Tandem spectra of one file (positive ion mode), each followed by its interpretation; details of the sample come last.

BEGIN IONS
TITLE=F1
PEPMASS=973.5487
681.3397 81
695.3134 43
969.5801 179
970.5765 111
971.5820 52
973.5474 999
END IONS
No annotation. Retention time: 515 s.

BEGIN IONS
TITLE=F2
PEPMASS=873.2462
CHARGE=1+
119.0499 31
129.0522 45
147.0437 999 C9H7O2+
148.0457 78
165.0550 80 C9H9O3+
287.0550 392 C15H11O6+
288.0568 80
291.0850 97 C15H15O6+
309.0966 306 C15H17O7+
310.1002 51
END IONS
Neutral formula C41H44O21 ([M+H]+); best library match camellikaempferoside A, SMILES CC1OC(OCC2OC(Oc3c(-c4ccc(O)cc4)oc4cc(O)cc(O)c4c3=O)C(OC(=O)C=Cc3ccc(O)cc3)C(OC3OCC(O)C(O)C3O)C2O)C(O)C(O)C1O. Stereochemistry is not determined. Retention time: 275 s.

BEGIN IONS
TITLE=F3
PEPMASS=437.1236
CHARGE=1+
119.0486 100 C8H7O+
123.0437 582 C7H7O2+
124.0462 52
139.0384 999 C7H7O3+
140.0430 92
147.0428 373 C9H7O2+
148.0472 35
151.0395 95 C8H7O3+
273.0747 80 C15H13O5+
END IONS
C24H21O8+; most likely C24H20O8 as [M+H]+. No structure assigned. Likely class: Flavonoids. Retention time: 269 s.
Possible structures for C24H20O8 [M+H]+ (probability): O=C(C=Cc1ccc(O)cc1)OC1Cc2c(O)cc(O)cc2OC1c1ccc(O)c(O)c1 (in silico) 20% | something else 80%

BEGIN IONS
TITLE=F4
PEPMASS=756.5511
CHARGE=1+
135.1176 84
184.0726 999 C5H15NO4P+
185.0758 89
313.2779 76
493.3969 115
494.3906 62
497.3772 96
499.1230 67
517.3870 85 C32H53O5+
583.2521 117
743.4269 46
756.5546 94 C42H79NO8P+ precursor
END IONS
Lipid: PC 34:3 (C42H78NO8P, [M+H]+). Only the total of carbons and double bonds is known. Retention time: 472 s.

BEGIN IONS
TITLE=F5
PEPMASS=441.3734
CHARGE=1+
95.0858 132 C7H11+
107.0865 120
119.0855 91 C9H11+
121.1007 96 C9H13+
123.0798 338 C8H11O+
123.1174 88 C9H15+
133.1016 148 C10H13+
135.1166 321 C10H15+
147.1146 217
149.1333 88
163.1461 84
173.1320 104 C13H17+
189.1639 674 C14H21+
190.1668 131
191.1791 80 C14H23+
201.1636 297 C15H21+
202.1671 77
207.1735 736 C14H23O+
208.1779 130
219.1747 999 C15H23O+
220.1774 181
441.3728 754 C30H49O2+ precursor
END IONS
Ion formula C30H49O2+; adduct and structure open. Retention time: 536 s.

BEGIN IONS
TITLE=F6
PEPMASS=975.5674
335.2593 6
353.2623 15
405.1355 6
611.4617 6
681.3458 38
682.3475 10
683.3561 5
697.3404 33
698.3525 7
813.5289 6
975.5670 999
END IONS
No annotation. Retention time: 507 s.

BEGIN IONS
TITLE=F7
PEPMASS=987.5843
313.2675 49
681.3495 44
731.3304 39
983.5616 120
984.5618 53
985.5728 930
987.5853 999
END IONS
No annotation. Retention time: 469 s.

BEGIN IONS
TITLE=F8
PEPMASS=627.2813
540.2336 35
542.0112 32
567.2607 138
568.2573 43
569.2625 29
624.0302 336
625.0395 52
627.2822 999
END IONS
Not annotated. Retention time: 389 s.

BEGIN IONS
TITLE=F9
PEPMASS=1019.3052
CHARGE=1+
85.0272 36
129.0541 80 C6H9O3+
147.0429 999 C9H7O2+
148.0460 117
165.0539 102 C9H9O3+
287.0543 302 C15H11O6+
291.0850 148 C15H15O6+
292.0914 44
309.0967 523 C15H17O7+
310.1021 72
433.1116 303 C21H21O10+
434.1126 57
END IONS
Ion formula C47H55O25+; adduct and structure open. Retention time: 269 s.

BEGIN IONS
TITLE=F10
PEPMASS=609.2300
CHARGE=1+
139.0361 45 C5H8NaO3+
147.0439 76 C9H7O2+
159.0437 107 C10H7O2+
163.0363 35 C7H8NaO3+
195.0855 75 C7H15O6+
205.0476 45 C9H10NaO4+
291.1237 37 C16H19O5+
303.0488 56 C15H11O7+
397.1246 70 C20H22NaO7+
410.1333 43
412.1514 546 C23H24O7+•
413.1536 175
607.2170 110
609.2307 999 C31H38NaO11+ precursor
END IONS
C31H38NaO11+; most likely C31H38O11 as [M+Na]+. No structure assigned. Retention time: 276 s.
Possible structures for C31H38O11 [M+Na]+ (probability): COc1cc(C(O)C(CO)Oc2c(OC)cc(C3Oc4c(OC)cc(CCCO)cc4C3CO)cc2OC)ccc1O 11% | COc1cc(CC2COC(c3cc(OC)c(OC(CO)C(O)c4ccc(O)c(OC)c4)c(OC)c3)C2CO)ccc1O 6% | COc1ccc(C(O)C(CO)Oc2c(OC)cc(C3Oc4c(OC)cc(CCCO)cc4C3CO)cc2OC)cc1O 3% | something else 80%

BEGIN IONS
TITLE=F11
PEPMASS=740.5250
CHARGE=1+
153.1264 48 C10H17O+
263.2358 81 C18H31O+
304.2671 96
306.2818 107
313.2685 93
599.5054 999 C39H67O4+
600.5020 363
601.5133 124
737.5068 50
END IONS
phosphatidylethanolamine; PE 36:4; C41H74NO8P; [M+H]+. Sum composition; the individual chains are not resolved. Retention time: 523 s.

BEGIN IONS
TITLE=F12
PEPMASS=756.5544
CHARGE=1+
184.0730 999 C5H15NO4P+
185.0765 93
259.2001 48
595.4730 252 C39H63O4+
596.4758 150
754.5369 36
756.5518 120 C42H79NO8P+ precursor
END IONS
Level 3: PC 34:3 | C42H78NO8P | [M+H]+. Retention time: 532 s.

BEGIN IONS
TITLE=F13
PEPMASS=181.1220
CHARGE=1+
79.0548 215 C6H7+
81.0704 120 C6H9+
91.0545 479 C7H7+ loss of C4H10O2
93.0701 686 C7H9+ loss of C4H8O2
95.0855 358 C7H11+ loss of C4H6O2
103.0545 114 C8H7+ loss of C3H10O2
105.0457 126
105.0700 619 C8H9+ loss of C3H8O2
107.0852 964 C8H11+ loss of C3H6O2
108.0894 91
109.1008 91 C8H13+ loss of C3H4O2
119.0856 329 C9H11+ loss of C2H6O2
120.0930 105 C9H12+•
121.0638 275 C8H9O+ loss of C3H8O
121.1009 613 C9H13+ loss of C2H4O2
130.0763 273
135.0807 102 C9H11O+ loss of C2H6O
135.1160 999 C10H15+ loss of CH2O2
139.0753 200 C8H11O2+ loss of C3H6
145.1001 426 C11H13+ loss of 2 H2O
163.1115 589 C11H15O+ loss of H2O
181.1228 387 C11H17O2+ precursor
END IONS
C11H17O2+; most likely C11H16O2 as [M+H]+. No structure assigned. Retention time: 308 s.
Possible structures for C11H16O2 [M+H]+ (probability): Dihydroactinidiolide, CC1(C)CCCC2(C)OC(=O)C=C12 14% | something else 86%

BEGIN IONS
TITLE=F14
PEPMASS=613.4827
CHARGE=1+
95.0856 74 C7H11+
109.1004 112 C8H13+
121.1011 120 C9H13+
123.1160 110 C9H15+
131.0848 78 C10H11+
133.1021 87
135.1156 120 C10H15+
145.1007 100 C11H13+
147.1163 98 C11H15+
149.1313 125 C11H17+
159.1169 88 C12H15+
173.1310 101 C13H17+
259.2058 103 C18H27O+
261.2211 206 C18H29O+
333.2414 75 C21H33O3+
335.2586 415 C21H35O3+
336.2625 103
337.2744 150 C21H37O3+
521.4367 101 C36H57O2+ loss of C3H8O3
595.4721 183 C39H63O4+ loss of H2O
596.4763 77
613.4823 999 C39H65O5+ precursor
END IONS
Ion formula C39H65O5+; adduct and structure open. Retention time: 573 s.

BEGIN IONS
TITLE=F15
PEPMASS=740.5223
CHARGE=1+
109.1010 52 C8H13+
161.1322 63 C12H17+
175.1509 59
184.0734 57 C5H15NO4P+
304.2616 159 C20H34NO+
306.2772 135 C20H36NO+
335.2600 70
337.2729 103 C21H37O3+
599.5049 999 C39H67O4+
600.5057 479
601.5115 110
737.3977 54
737.4916 63
END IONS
Ion formula C41H75NO8P+; adduct and structure open. Retention time: 493 s.

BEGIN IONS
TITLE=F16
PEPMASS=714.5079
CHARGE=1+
107.0858 54 C8H11+
239.2387 66
304.2632 83 C20H34NO+
335.2567 70 C21H35O3+
573.4892 999 C37H65O4+
574.4905 550 C37H66O4+•
575.4995 162 C37H67O4+
END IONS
Level 3: PE 34:3 | C39H72NO8P | [M+H]+. Retention time: 496 s.

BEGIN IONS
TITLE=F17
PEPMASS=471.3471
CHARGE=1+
95.0851 73 C7H11+
105.0697 142 C8H9+
107.0847 55 C8H11+
119.0854 100 C9H11+
123.0805 247 C8H11O+
133.1028 58
145.1002 58 C11H13+
147.1169 77 C11H15+
161.1311 49 C12H17+
163.1479 54 C12H19+
173.1311 371 C13H17+
174.1333 43
175.1483 999 C13H19+
176.1512 205
191.1810 54
201.1630 133 C15H21+
202.1689 39
219.1379 124 C14H19O2+
219.1729 656 C15H23O+
220.1760 91
237.1473 50 C14H21O3+
471.3484 151 C30H47O4+ precursor
END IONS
Ion formula C30H47O4+; adduct and structure open. Retention time: 468 s.

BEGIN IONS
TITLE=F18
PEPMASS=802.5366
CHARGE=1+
86.0976 78
95.0847 46 C7H11+
124.9996 39
146.9810 858 C2H5NaO4P+
184.0740 301
313.2742 48 C19H37O3+
335.2623 65
465.2362 44
597.4899 219
598.4909 162
599.4941 50
619.4696 758
620.4741 360
621.4767 103
743.4634 579 C41H69NaO8P+ loss of C3H9N
744.4708 344 C41H70NaO8P+•
745.4784 106
746.4777 48
799.4892 42
802.5370 999 C44H78NNaO8P+ precursor
END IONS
[M+Na]+ of PC 36:5, C44H78NO8P. Retention time: 529 s.

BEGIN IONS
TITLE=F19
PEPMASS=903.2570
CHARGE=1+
85.0289 33
129.0541 70 C6H9O3+
147.0435 999 C9H7O2+
148.0471 99
165.0546 47 C9H9O3+
291.0859 122 C15H15O6+
303.0497 330 C15H11O7+
304.0521 56
309.0961 322 C15H17O7+
310.0995 68
449.1073 145 C21H21O11+
450.1105 33
END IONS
Ion formula C42H47O22+; adduct and structure open. Likely class: Flavonoids. Retention time: 266 s.

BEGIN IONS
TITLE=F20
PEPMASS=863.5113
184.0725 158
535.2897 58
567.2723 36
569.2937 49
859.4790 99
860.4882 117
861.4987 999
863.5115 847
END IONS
No annotation. Retention time: 404 s.

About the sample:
Source given for the study: food metagenome
MS platform: maXis
Study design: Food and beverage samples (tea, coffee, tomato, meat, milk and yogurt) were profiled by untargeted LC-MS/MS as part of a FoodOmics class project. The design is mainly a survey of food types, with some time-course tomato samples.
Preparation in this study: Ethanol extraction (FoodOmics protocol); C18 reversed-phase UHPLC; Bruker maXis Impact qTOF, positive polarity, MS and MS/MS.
Extract: ethanol
Material: Green tea
Method: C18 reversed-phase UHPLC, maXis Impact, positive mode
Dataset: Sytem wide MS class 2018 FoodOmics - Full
